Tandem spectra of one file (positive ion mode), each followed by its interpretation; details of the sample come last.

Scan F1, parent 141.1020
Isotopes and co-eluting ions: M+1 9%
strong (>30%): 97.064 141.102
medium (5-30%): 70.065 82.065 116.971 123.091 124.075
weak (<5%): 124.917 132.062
Ion C7H13N2O+, likely [M+H]+ of C7H12N2O; structure open. Confidence 0.73. RT 4.7 min. Collision energy 35.
Annotated peaks: m/z 70.065 C4H8N+ (loss of C3H5NO); m/z 82.065 C5H8N+ (loss of C2H5NO); m/z 97.064 C6H9O+ (loss of CH4N2); m/z 123.091 C7H11N2+ (loss of H2O); m/z 124.075 C7H10NO+ (loss of NH3); m/z 141.102 precursor

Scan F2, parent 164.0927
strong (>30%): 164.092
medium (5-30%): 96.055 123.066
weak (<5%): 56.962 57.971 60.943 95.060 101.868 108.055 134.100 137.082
The ion is C7H10N5+. Confidence 0.99. RT 4.3 min. Collision energy 35.
Annotated peaks: m/z 95.060 C5H7N2+ (loss of C2H3N3); m/z 96.055 C4H6N3+ (loss of C3H4N2); m/z 108.055 C5H6N3+ (loss of C2H4N2); m/z 123.066 C5H7N4+ (loss of C2H3N); m/z 137.082 C6H9N4+ (loss of HCN); m/z 164.092 precursor

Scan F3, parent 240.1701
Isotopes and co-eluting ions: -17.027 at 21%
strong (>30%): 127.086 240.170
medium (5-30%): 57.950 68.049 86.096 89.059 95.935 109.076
The ion is C12H22N3O2+. Confidence 0.99. RT 4.3 min. Collision energy 35.
Annotated peaks: m/z 68.049 C4H6N+ (loss of C8H16N2O2); m/z 86.096 C5H12N+ (loss of C7H10N2O2); m/z 109.076 C6H9N2+ (loss of C6H13NO2); m/z 127.086 C6H11N2O+ (loss of C6H11NO); m/z 240.170 precursor

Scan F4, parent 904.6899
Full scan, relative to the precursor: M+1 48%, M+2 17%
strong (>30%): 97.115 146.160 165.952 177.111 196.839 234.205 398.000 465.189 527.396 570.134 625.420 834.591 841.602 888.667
No confident match or formula. RT 4.9 min. Collision energy 35.

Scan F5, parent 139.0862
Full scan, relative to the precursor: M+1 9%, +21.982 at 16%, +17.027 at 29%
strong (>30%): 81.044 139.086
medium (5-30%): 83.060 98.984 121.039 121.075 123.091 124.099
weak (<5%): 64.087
The ion is C7H11N2O+. Confidence 1.00. RT 4.4 min. Collision energy 35.
Annotated peaks: m/z 81.044 C4H5N2+ (loss of C3H6O); m/z 83.060 C4H7N2+ (loss of C3H4O); m/z 121.075 C7H9N2+ (loss of H2O); m/z 139.086 precursor

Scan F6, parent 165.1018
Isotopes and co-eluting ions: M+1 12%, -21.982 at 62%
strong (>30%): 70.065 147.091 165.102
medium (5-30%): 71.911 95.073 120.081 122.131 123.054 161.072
The ion is C9H13N2O+. Confidence 1.00. RT 4.3 min. Collision energy 35.
Annotated peaks: m/z 70.065 C4H8N+ (loss of C5H5NO); m/z 120.081 C8H10N+ (loss of CH3NO); m/z 123.054 C6H7N2O+ (loss of C3H6); m/z 147.091 C9H11N2+ (loss of H2O); m/z 165.102 precursor
Chance of each structure for C9H12N2O [M+H]+: 2-(1H-pyrrol-2-yl)pyrrolidine-1-carbaldehyde, O=CN1CCCC1c1ccc[nH]1 (20%); pyrrolidin-2-yl(1H-pyrrol-2-yl)methanone, O=C(c1ccc[nH]1)C1CCCN1 (11%); something else (69%)

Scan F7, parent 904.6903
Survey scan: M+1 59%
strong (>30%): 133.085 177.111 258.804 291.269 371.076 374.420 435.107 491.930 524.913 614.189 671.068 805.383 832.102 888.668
No confident match or formula. RT 4.4 min. Collision energy 35.

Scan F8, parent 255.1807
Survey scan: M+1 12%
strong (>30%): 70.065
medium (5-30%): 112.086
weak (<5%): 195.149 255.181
The ion is C12H23N4O2+. Confidence 0.96. RT 4.5 min. Collision energy 35.
Annotated peaks: m/z 70.065 C4H8N+ (loss of C8H15N3O2); m/z 112.086 C5H10N3+ (loss of C7H13NO2); m/z 195.149 C11H19N2O+ (loss of CH4N2O); m/z 255.181 precursor

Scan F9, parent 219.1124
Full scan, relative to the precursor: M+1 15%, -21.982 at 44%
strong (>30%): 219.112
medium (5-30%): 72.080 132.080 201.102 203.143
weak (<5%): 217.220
The ion is C12H15N2O2+. Confidence 0.99. RT 4.5 min. Collision energy 35.
Annotated peaks: m/z 72.080 C4H10N+ (loss of C8H5NO2); m/z 132.080 C9H10N+ (loss of C3H5NO2); m/z 201.102 C12H13N2O+ (loss of H2O); m/z 219.112 precursor
Chance of each structure for C12H14N2O2 [M+H]+: 2-amino-1-(1,3-benzoxazol-2-yl)-2-methylbutan-1-one, CCC(C)(N)C(=O)c1nc2ccccc2o1 (15%); Cc1nc(C(O)c2ccccc2)n(O)c1C (8%); something else (77%)

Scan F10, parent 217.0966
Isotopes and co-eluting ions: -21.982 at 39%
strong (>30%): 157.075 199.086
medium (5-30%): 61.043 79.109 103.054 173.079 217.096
Ion C12H13N2O2+, likely [M+H]+ of C12H12N2O2; structure open. Likely class: Azoles. Confidence 0.98. RT 4.2 min. Collision energy 35.
Annotated peaks: m/z 103.054 C8H7+ (loss of C4H6N2O2); m/z 157.075 C10H9N2+ (loss of C2H4O2); m/z 199.086 C12H11N2O+ (loss of H2O); m/z 217.096 precursor
Chance of each structure for C12H12N2O2 [M+H]+: 3-(5-phenyl-1H-imidazol-2-yl)propanoic acid, O=C(O)CCc1ncc(-c2ccccc2)[nH]1 (44%); something else (56%)

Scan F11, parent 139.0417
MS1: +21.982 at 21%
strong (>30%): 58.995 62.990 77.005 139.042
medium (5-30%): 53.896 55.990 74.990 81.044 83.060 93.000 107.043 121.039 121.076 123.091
Ion C4H11O3S+, likely [M+H]+ of C4H10O3S; structure open. Confidence 0.93. RT 4.4 min. Collision energy 35.
Annotated peaks: m/z 58.995 C2H3S+ (loss of C2H8O3); m/z 62.990 CH3OS+ (loss of C3H8O2); m/z 74.990 C2H3OS+ (loss of C2H8O2); m/z 77.005 C2H5OS+ (loss of C2H6O2); m/z 93.000 C2H5O2S+ (loss of C2H6O); m/z 139.042 precursor
Chance of each structure for C4H10O3S [M+H]+: bis(2-hydroxyethyl)-oxidosulfanium, [O-][S+](CCO)CCO (21%); something else (79%)

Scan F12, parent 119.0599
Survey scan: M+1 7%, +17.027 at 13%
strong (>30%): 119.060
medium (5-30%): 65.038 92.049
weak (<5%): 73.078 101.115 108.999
Ion C7H7N2+, likely [M+H]+ of C7H6N2; structure open. Confidence 0.98. RT 4.6 min. Collision energy 35.
Annotated peaks: m/z 65.038 C5H5+ (loss of C2H2N2); m/z 92.049 C6H6N+ (loss of HCN); m/z 119.060 precursor
Chance of each structure for C7H6N2 [M+H]+: 7-Azaindole, c1cnc2[nH]ccc2c1 (48%); Indazole, c1ccc2[nH]ncc2c1 (8%); something else (44%)

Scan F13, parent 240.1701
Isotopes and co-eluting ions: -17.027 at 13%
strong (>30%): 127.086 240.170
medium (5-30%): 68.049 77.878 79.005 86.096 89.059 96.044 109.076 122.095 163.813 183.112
The ion is C12H22N3O2+. Confidence 0.99. RT 4.8 min. Collision energy 35.
Annotated peaks: m/z 68.049 C4H6N+ (loss of C8H16N2O2); m/z 79.005 C4HNO+•; m/z 86.096 C5H12N+ (loss of C7H10N2O2); m/z 96.044 C5H6NO+ (loss of C7H16N2O); m/z 109.076 C6H9N2+ (loss of C6H13NO2); m/z 127.086 C6H11N2O+ (loss of C6H11NO); m/z 183.112 C9H15N2O2+ (loss of C3H7N); m/z 240.170 precursor

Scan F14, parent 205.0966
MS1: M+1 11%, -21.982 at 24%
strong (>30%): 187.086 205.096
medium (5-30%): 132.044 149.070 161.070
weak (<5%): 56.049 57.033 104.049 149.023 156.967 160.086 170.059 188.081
The ion is C11H13N2O2+. Confidence 1.00. RT 4.8 min. Collision energy 35.
Annotated peaks: m/z 132.044 C8H6NO+ (loss of C3H7NO); m/z 149.070 C8H9N2O+ (loss of C3H4O); m/z 161.070 C9H9N2O+ (loss of C2H4O); m/z 187.086 C11H11N2O+ (loss of H2O); m/z 205.096 precursor

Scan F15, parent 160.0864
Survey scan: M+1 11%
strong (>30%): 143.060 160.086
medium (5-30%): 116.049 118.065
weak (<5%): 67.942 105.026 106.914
Ion C9H10N3+, likely [M+H]+ of C9H9N3; structure open. Confidence 0.98. RT 4.8 min. Collision energy 35.
Annotated peaks: m/z 116.049 C8H6N+ (loss of CH4N2); m/z 118.065 C8H8N+ (loss of CH2N2); m/z 143.060 C9H7N2+ (loss of NH3); m/z 160.086 precursor
Chance of each structure for C9H9N3 [M+H]+: 1H-indole-3-carboximidamide, N=C(N)c1c[nH]c2ccccc12 (27%); something else (73%)

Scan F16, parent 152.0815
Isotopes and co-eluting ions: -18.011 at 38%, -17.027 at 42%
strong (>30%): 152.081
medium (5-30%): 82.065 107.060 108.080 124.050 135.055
The ion is C7H10N3O+. Likely class: Diazines. Confidence 1.00. RT 4.3 min. Collision energy 35.
Annotated peaks: m/z 82.065 C5H8N+ (loss of C2H2N2O); m/z 107.060 C6H7N2+ (loss of CH3NO); m/z 124.050 C5H6N3O+ (loss of C2H4); m/z 135.055 C7H7N2O+ (loss of NH3); m/z 152.081 precursor

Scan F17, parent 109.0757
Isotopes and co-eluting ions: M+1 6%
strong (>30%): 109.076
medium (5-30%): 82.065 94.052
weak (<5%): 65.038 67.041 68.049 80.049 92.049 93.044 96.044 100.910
The ion is C6H9N2+. Likely class: Pyridines and derivatives. Confidence 1.00. RT 4.5 min. Collision energy 35.
Annotated peaks: m/z 65.038 C5H5+ (loss of CH4N2); m/z 68.049 C4H6N+ (loss of C2H3N); m/z 80.049 C5H6N+ (loss of CH3N); m/z 82.065 C5H8N+ (loss of HCN); m/z 92.049 C6H6N+ (loss of NH3); m/z 93.044 C5H5N2+ (loss of CH4); m/z 94.052 C5H6N2+•; m/z 109.076 precursor

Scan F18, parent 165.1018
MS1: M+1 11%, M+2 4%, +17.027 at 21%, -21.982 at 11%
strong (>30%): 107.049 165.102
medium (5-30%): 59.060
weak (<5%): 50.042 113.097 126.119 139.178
The ion is C9H13N2O+. Confidence 0.97. RT 4.8 min. Collision energy 35.
Annotated peaks: m/z 59.060 C2H7N2+ (loss of C7H6O); m/z 107.049 C7H7O+ (loss of C2H6N2); m/z 165.102 precursor
Chance of each structure for C9H12N2O [M+H]+: 3-(4-hydroxyphenyl)propanimidamide, N=C(N)CCc1ccc(O)cc1 (14%); N'-(3-hydroxyphenyl)-N,N-dimethylformamidine, CN(C)C=Nc1cccc(O)c1 (6%); something else (80%)

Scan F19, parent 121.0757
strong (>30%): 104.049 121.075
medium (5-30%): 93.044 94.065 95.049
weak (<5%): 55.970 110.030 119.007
Ion C7H9N2+, likely [M+H]+ of C7H8N2; structure open. Likely class: Benzene and substituted derivatives. Confidence 0.99. RT 4.5 min. Collision energy 35.
Annotated peaks: m/z 93.044 C5H5N2+ (loss of C2H4); m/z 94.065 C6H8N+ (loss of HCN); m/z 104.049 C7H6N+ (loss of NH3); m/z 121.075 precursor
Chance of each structure for C7H8N2 [M+H]+: benzamidine, N=C(N)c1ccccc1 (31%); something else (69%)

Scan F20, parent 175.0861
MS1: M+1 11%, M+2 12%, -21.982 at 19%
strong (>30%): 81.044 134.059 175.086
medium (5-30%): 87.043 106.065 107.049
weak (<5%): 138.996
The ion is C10H11N2O+. Confidence 1.00. RT 4.2 min. Collision energy 35.
Annotated peaks: m/z 81.044 C4H5N2+ (loss of C6H6O); m/z 106.065 C7H8N+ (loss of C3H3NO); m/z 107.049 C7H7O+ (loss of C3H4N2); m/z 134.059 C8H8NO+ (loss of C2H3N); m/z 175.086 precursor

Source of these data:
Source: Homo sapiens
Mass spectrometer: Obitrap ID-X Tribrid
Method: HILIC, positive ESI, metabolomics
Time: 219 days post-mortem
Material: tibial bone
Clinical group: deceased body donor
Decomposition stage: Skeletonised
Title: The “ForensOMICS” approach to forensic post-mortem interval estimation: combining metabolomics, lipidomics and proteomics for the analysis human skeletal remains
